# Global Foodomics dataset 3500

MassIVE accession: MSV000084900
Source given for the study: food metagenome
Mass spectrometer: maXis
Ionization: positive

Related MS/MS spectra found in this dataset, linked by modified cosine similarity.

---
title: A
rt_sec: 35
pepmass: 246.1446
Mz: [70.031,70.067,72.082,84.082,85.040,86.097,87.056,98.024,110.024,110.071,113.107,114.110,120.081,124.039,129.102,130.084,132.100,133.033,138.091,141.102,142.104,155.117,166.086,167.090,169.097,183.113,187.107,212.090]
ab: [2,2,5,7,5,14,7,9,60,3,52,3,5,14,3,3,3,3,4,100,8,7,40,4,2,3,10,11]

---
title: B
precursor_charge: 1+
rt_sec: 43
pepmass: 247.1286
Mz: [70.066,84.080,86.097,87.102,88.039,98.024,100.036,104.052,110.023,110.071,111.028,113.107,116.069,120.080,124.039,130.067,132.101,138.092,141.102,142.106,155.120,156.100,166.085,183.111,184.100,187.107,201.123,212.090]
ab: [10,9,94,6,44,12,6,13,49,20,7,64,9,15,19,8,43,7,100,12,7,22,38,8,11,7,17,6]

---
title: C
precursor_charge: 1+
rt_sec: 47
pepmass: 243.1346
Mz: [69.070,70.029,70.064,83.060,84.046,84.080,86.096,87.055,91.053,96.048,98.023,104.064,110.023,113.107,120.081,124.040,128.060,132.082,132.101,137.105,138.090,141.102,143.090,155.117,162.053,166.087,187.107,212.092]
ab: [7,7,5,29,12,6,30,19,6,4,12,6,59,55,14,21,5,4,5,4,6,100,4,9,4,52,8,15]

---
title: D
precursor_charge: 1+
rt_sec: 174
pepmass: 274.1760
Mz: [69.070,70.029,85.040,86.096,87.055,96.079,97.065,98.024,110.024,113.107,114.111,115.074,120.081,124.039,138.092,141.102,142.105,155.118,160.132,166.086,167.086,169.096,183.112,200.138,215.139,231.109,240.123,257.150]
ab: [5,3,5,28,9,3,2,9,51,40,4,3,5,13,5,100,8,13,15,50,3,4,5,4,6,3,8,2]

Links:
B - A: 0.984 (+O -HN)
D - A: 28.031 (+C2H4)
D - C: 31.041 (+CH5N)

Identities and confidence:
B: C10H18N2O5, [M+H]+: aspartylleucine or an isomer (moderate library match). C(=O)(NC(CC(C)C)C(=O)O)C(N)CC(=O)O. Class: Carboxylic acids and derivatives.
A: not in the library; C10H19N3O4 as [M+H]+, related to B by +HN -O. Likely change: O replaced by NH (such as acid to amide).
D: Peaks explained: 166.086 C9H12NO2+, 141.102 C7H13N2O+, 110.024 C5H4NO2+. Formula only (level 4): C12H23N3O4, [M+H]+.
C: Ion formula C11H19N2O4+; adduct and structure open.
